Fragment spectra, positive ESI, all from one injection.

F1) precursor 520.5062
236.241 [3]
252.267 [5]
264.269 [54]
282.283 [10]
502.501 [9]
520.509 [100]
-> Ion formula C34H66NO2+; adduct and structure open. Class: Sphingolipids. Confidence 1.00. RT = 412 s.
Peak formulas, by exact mass: 520.509 C34H66NO2+ precursor; 264.269 C18H34N+; 252.267 C17H34N+

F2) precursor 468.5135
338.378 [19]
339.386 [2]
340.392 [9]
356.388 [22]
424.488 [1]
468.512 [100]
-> Ion C31H66NO+, likely [M]+ of C31H66NO; structure open. Confidence 0.86. RT = 598 s.
Peak formulas, by exact mass: 468.512 C31H66NO+ precursor; 424.488 C29H62N+; 356.388 C23H50NO+; 340.392 C23H50N+; 338.378 C23H48N+

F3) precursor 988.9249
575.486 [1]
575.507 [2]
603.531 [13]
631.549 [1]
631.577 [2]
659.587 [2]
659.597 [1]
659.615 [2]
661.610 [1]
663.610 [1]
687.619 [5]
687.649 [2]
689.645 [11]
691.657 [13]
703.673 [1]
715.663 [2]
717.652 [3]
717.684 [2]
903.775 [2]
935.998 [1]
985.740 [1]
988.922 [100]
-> Ion formula C63H122NO6+; adduct and structure open. Class: Glycerolipids. Confidence 1.00. RT = 697 s.
Peak formulas, by exact mass: 988.922 C63H122NO6+ precursor; 715.663 C47H87O4+; 691.657 C45H87O4+; 689.645 C45H85O4+; 687.649 C42H87O6+; 687.619 C44H81NO4+•; 661.610 C43H81O4+; 659.615 C40H83O6+; 659.597 C43H79O4+; 659.587 C42H77NO4+•; 603.531 C39H71O4+; 575.486 C36H65NO4+•

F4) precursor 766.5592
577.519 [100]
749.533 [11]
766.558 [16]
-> Ion C40H81NO10P+, likely [M+NH4]+ of C40H77O10P; structure open. Class: Glycerophospholipids. Confidence 0.90. RT = 353 s.
Peak formulas, by exact mass: 766.558 C40H81NO10P+ precursor; 749.533 C40H78O10P+; 577.519 C37H69O4+

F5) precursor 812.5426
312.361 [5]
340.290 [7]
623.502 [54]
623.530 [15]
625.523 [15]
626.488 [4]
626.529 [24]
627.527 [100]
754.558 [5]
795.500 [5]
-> Ion formula C44H79NO10P+; adduct and structure open. Class: Glycerophospholipids. Confidence 0.93. RT = 324 s.
Peak formulas, by exact mass: 626.529 C37H73NO4P+; 626.488 C36H69NO5P+; 312.361 C21H46N+

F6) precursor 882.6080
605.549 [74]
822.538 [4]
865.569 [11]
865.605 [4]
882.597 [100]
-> [M+NH4]+ of PI 36:1, C45H85O13P (rule-based lipid annotation). Only the total of carbons and double bonds is known. RT = 383 s.
Peak formulas, by exact mass: 882.597 C45H89NO13P+ precursor; 605.549 C39H73O4+

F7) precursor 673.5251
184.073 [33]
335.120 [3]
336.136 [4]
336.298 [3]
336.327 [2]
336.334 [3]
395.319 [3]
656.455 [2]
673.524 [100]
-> [M+H]+ of SM 32:2;O2, C37H73N2O6P (rule-based lipid annotation). Only the total of carbons and double bonds is known. RT = 270 s.
Peak formulas, by exact mass: 673.524 C37H74N2O6P+ precursor; 336.327 C22H42NO+; 184.073 C5H15NO4P+

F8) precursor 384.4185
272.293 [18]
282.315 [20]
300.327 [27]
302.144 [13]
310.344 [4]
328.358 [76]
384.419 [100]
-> Ion formula C25H54NO+; adduct and structure open. Confidence 0.99. RT = 531 s.
Peak formulas, by exact mass: 384.419 C25H54NO+ precursor; 328.358 C21H46NO+; 300.327 C19H42NO+; 282.315 C19H40N+; 272.293 C17H38NO+

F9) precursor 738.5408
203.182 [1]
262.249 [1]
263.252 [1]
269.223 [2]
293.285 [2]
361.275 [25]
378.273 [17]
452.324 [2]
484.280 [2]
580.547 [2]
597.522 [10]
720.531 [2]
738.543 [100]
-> Ion formula C42H77NO7P+; adduct and structure open. Class: Glycerophospholipids. Confidence 1.00. RT = 415 s.
Peak formulas, by exact mass: 738.543 C42H77NO7P+ precursor; 720.531 C42H75NO6P+; 597.522 C40H69O3+; 580.547 C40H70NO+; 484.280 C25H43NO6P+; 361.275 C23H37O3+

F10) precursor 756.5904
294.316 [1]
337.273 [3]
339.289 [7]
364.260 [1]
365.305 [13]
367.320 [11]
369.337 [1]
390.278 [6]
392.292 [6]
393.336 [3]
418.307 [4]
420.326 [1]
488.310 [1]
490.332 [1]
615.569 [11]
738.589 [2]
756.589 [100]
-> [M+H]+ of PE O-38:3, C43H82NO7P. Confidence 0.97. RT = 468 s.
Peak formulas, by exact mass: 756.589 C43H83NO7P+ precursor; 615.569 C41H75O3+; 488.310 C25H47NO6P+; 418.307 C22H45NO4P+; 393.336 C25H45O3+; 369.337 C23H45O3+; 367.320 C23H43O3+; 365.305 C23H41O3+; 364.260 C18H39NO4P+; 339.289 C21H39O3+; 337.273 C21H37O3+; 294.316 C20H40N+

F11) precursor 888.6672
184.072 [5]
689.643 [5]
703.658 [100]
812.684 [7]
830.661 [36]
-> Level 3: PS 43:1 | C49H94NO10P | [M+H]+. Only the total of carbons and double bonds is known. RT = 498 s.
Peak formulas, by exact mass: 830.661 C47H93NO8P+; 703.658 C46H87O4+; 689.643 C45H85O4+

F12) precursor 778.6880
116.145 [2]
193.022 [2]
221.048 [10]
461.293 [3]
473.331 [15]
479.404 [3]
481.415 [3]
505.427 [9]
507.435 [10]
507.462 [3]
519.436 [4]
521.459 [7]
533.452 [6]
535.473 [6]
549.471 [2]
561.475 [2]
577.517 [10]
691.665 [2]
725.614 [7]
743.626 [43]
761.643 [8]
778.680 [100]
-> Level 4: C48H92NO6+. RT = 586 s.
Peak formulas, by exact mass: 577.517 C37H69O4+; 535.473 C34H63O4+; 533.452 C34H61O4+; 505.427 C32H57O4+

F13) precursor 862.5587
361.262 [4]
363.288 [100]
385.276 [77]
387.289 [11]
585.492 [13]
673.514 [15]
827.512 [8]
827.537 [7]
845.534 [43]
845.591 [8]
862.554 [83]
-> Ion formula C48H81NO10P+; adduct and structure open. Class: Glycerophospholipids. Confidence 1.00. RT = 296 s.
Peak formulas, by exact mass: 862.554 C48H81NO10P+ precursor; 845.534 C48H78O10P+; 387.289 C25H39O3+; 385.276 C28H35N+•; 363.288 C23H39O3+

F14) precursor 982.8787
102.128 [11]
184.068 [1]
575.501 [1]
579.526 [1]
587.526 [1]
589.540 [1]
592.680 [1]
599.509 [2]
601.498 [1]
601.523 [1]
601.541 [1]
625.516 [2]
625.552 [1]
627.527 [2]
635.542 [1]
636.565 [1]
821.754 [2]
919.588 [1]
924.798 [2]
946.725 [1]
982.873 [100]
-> Ion formula C63H116NO6+; adduct and structure open. Class: Glycerolipids. Confidence 1.00. RT = 618 s.
Peak formulas, by exact mass: 982.873 C63H116NO6+ precursor; 924.798 C59H106NO6+; 821.754 C52H101O6+; 625.552 C42H73O3+; 625.516 C41H69O4+; 601.541 C36H73O6+; 589.540 C35H73O6+; 575.501 C37H67O4+

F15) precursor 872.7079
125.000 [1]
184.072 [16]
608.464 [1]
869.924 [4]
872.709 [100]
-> Ion C50H99NO8P+, likely [M+H]+ of C50H98NO8P; structure open. Class: Glycerophospholipids. Confidence 0.98. RT = 530 s.
Peak formulas, by exact mass: 872.709 C50H99NO8P+ precursor; 608.464 C32H67NO7P+; 184.072 C5H15NO4P+; 125.000 C2H6O4P+

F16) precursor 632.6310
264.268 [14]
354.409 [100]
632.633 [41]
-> Ion C42H82NO2+, likely [M+H-H2O]+ of C42H83NO3; structure open. Class: Sphingolipids. Confidence 0.95. RT = 504 s.
Peak formulas, by exact mass: 632.633 C42H82NO2+ precursor; 354.409 C24H52N+; 264.268 C18H34N+

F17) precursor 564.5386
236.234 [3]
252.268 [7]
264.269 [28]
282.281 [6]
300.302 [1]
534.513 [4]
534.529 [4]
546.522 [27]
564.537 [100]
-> Ion C36H70NO3+, likely [M+H]+ of C36H69NO3; structure open. Class: Sphingolipids. Confidence 0.95. RT = 396 s.
Peak formulas, by exact mass: 564.537 C36H70NO3+ precursor; 546.522 C36H68NO2+; 264.269 C18H34N+; 252.268 C17H34N+

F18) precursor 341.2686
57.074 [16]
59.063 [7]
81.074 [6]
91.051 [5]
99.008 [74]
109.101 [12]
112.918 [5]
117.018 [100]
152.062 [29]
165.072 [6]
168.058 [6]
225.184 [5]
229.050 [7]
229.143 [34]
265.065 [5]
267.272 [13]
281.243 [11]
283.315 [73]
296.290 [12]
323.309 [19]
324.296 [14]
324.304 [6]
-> Ion C20H37O4+, likely [M+H]+ of C20H36O4; structure open. Class: Fatty Acyls. Confidence 0.96. RT = 208 s.
Peak formulas, by exact mass: 229.143 C12H21O4+; 225.184 C14H25O2+; 117.018 C4H5O4+; 109.101 C8H13+; 99.008 C4H3O3+
Chance of each structure for C20H36O4 [M+H]+: Bis(2-ethylhexyl), CCCCC(CC)COC(=O)C=CC(=O)OCC(CC)CCCC 0.30; 2-Butenedioic acid (2Z)-, dioctyl ester, CCCCCCCCOC(=O)C=CC(=O)OCCCCCCCC 0.15; bis(6-methylheptyl) (Z)-but-2-enedioate, CC(C)CCCCCOC(=O)C=CC(=O)OCCCCCC(C)C 0.06; bis(2,4,4-trimethylpentyl) (E)-but-2-enedioate, CC(COC(=O)C=CC(=O)OCC(C)CC(C)(C)C)CC(C)(C)C 0.04; 1-O-pentyl 4-O-undecyl (Z)-but-2-enedioate, CCCCCCCCCCCOC(=O)C=CC(=O)OCCCCC 0.03; something else 0.42

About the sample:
Organism or sample type: Mus musculus
Treatment: high-fat diet
Strain: C57BL/6
Time: 16 weeks of age
Material: dorsal root ganglia
Dataset: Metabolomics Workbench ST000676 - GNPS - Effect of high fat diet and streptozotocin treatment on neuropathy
